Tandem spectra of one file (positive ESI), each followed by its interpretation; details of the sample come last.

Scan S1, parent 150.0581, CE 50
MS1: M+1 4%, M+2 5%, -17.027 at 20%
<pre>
MZ 56.0494 INT 100 [C3H6N+ (C2H6O2S lost)]
MZ 61.0105 INT 70 [C2H5S+ (C3H7NO2 lost)]
MZ 74.0236 INT 7 [C2H4NO2+ (C3H8S lost)]
MZ 74.0599 INT 4 [C3H8NO+ (C2H4OS lost)]
MZ 84.0446 INT 3 [C4H6NO+ (CH6OS lost)]
MZ 87.0262 INT 9 [C4H7S+ (CH5NO2 lost)]
MZ 90.8690 INT 3
MZ 102.0551 INT 12 [C4H8NO2+ (CH4S lost)]
MZ 104.0528 INT 41 [C4H10NS+ (CH2O2 lost)]
MZ 133.0317 INT 27 [C5H9O2S+ (NH3 lost)]
</pre>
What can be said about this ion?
Level 2: Methionine | C5H11NO2S | [M+H]+ | CSCCC(N)C(=O)O Isomers are not excluded. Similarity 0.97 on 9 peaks. Observed at 15.7 min.

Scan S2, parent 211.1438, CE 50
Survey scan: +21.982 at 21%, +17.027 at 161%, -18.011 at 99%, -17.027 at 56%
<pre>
MZ 70.0650 INT 96 [C4H8N+ (C7H11NO2 lost)]
MZ 72.0809 INT 19 [C4H10N+ (C7H9NO2 lost)]
MZ 84.0443 INT 24 [C4H6NO+ (C7H13NO lost)]
MZ 86.0964 INT 13 [C5H12N+ (C6H7NO2 lost)]
MZ 98.0599 INT 100 [C5H8NO+ (C6H11NO lost)]
MZ 111.0553 INT 17 [C5H7N2O+ (C6H12O lost)]
MZ 151.8188 INT 10
MZ 211.1448 INT 25 [C11H19N2O2+ precursor]
</pre>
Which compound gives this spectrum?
Composition C11H19N2O2+; not identified further. Class: Carboxylic acids and derivatives. Confidence 1.00. Observed at 15.7 min.

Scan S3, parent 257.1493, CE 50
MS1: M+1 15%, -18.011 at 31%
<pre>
MZ 70.0650 INT 23 [C4H8N+ (C8H13NO4 lost)]
MZ 84.0806 INT 60 [C5H10N+ (C7H11NO4 lost)]
MZ 98.0599 INT 39 [C5H8NO+ (C7H13NO3 lost)]
MZ 98.0964 INT 100 [C6H12N+ (C6H9NO4 lost)]
MZ 112.1124 INT 4
MZ 126.0552 INT 8 [C6H8NO2+ (C6H13NO2 lost)]
MZ 129.1021 INT 9 [C6H13N2O+ (C6H8O3 lost)]
MZ 213.9079 INT 4
MZ 223.1443 INT 7
</pre>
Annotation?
Likely formula C12H20N2O4 ([M+H]+, ion C12H21N2O4+). Class: Carboxylic acids and derivatives. Confidence 0.75. Observed at 15.7 min.
Structure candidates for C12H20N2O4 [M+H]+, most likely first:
- CCC(C)C(NC(=O)CN1CCCC1=O)C(=O)O 0.10
- CC(C)CC(NC(=O)C1CCCN1C=O)C(=O)O (in silico) 0.06
- CCC(C)C(NC(=O)C1CCCN1C=O)C(=O)O (in silico) 0.05
- CC(C)CC(NC(=O)CN1CCCC1=O)C(=O)O 0.03
- none of these 0.76

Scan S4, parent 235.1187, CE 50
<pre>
MZ 70.0651 INT 30 [C4H8N+ pyrrolinium (proline/pyrrolidine immonium)]
MZ 82.0522 INT 21
MZ 108.0704 INT 11
MZ 110.0714 INT 100 [C5H8N3+ histidine immonium]
MZ 157.1204 INT 10
MZ 235.1186 INT 92 [C11H15N4O2+ precursor]
</pre>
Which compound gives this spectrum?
Cyclo(his-pro), O=C1C(Cc2cnc[nH]2)N=C(O)C2CCCN12; C11H14N4O2, [M+H]+. No standard was run. Class: Carboxylic acids and derivatives. Confidence 0.96. Observed at 15.7 min.
Structure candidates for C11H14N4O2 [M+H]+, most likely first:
- Cyclo(his-pro), O=C1C(Cc2cnc[nH]2)N=C(O)C2CCCN12 0.96
- none of these 0.04

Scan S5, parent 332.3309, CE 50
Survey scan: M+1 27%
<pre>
MZ 58.0650 INT 40 [C3H8N+]
MZ 91.0541 INT 100 [C7H7+]
MZ 173.1816 INT 3
MZ 240.2681 INT 24 [C16H34N+ (C7H8 lost)]
MZ 306.7394 INT 3
MZ 332.3311 INT 42 [C23H42N+ precursor]
</pre>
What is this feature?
Composition C23H42N+; not identified further. Class: Benzene and substituted derivatives. Confidence 1.00. Observed at 15.7 min.

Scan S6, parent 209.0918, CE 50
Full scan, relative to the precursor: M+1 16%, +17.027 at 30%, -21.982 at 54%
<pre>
MZ 52.9097 INT 9
MZ 59.0697 INT 9
MZ 70.0649 INT 100 [C4H8N+ (C6H5NO3 lost)]
MZ 84.0442 INT 54 [C4H6NO+ (C6H7NO2 lost)]
MZ 86.0152 INT 10
MZ 125.0703 INT 13 [C6H9N2O+ (C4H4O2 lost)]
MZ 164.7924 INT 10
MZ 181.0970 INT 31 [C9H13N2O2+ (CO lost)]
MZ 185.2152 INT 10
</pre>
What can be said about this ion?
Composition C10H13N2O3+; not identified further. May be an in-source fragment. Confidence 1.00. Observed at 15.7 min.

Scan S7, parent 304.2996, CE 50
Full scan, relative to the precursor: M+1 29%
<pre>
MZ 58.0650 INT 30 [C3H8N+]
MZ 70.0650 INT 18 [C4H8N+]
MZ 91.0541 INT 100 [C7H7+]
MZ 131.0996 INT 2
MZ 212.2374 INT 17 [C14H30N+ (C7H8 lost)]
MZ 291.8578 INT 2
MZ 304.2998 INT 33 [C21H38N+ precursor]
</pre>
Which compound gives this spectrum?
Composition C21H38N+; not identified further. Class: Benzene and substituted derivatives. Confidence 1.00. Observed at 15.7 min.

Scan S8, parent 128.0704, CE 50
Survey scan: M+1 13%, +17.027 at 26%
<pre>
MZ 55.0542 INT 23 [C4H7+ (C2H3NO2 lost)]
MZ 69.0281 INT 6
MZ 70.0650 INT 13 [C4H8N+ (C2H2O2 lost)]
MZ 82.0650 INT 100 [C5H8N+ (CH2O2 lost)]
MZ 100.0759 INT 21 [C5H10NO+ (CO lost)]
MZ 128.0710 INT 35 [C6H10NO2+ precursor]
</pre>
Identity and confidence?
Composition C6H10NO2+; not identified further. Confidence 1.00. Observed at 15.7 min.
Structure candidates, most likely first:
- O=C(O)C1=NCCCC1 as [M+H]+ 0.31
- Isoguvacine, O=C(O)C1=CCNCC1 as [M+H]+ 0.07
- O=C(O)C1CCC(O)CN1 as [M+H-H2O]+ 0.04
- 4-Methylene-proline, C=C1CNC(C(=O)O)C1 as [M+H]+ 0.04
- none of these 0.54

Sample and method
Organism: Escherichia coli
MS platform: Thermo Orbitrap Exploris 240
Time: 2 h
Strain: clinical isolate
Material: culture supernatant
Dose: 4x MIC
Project: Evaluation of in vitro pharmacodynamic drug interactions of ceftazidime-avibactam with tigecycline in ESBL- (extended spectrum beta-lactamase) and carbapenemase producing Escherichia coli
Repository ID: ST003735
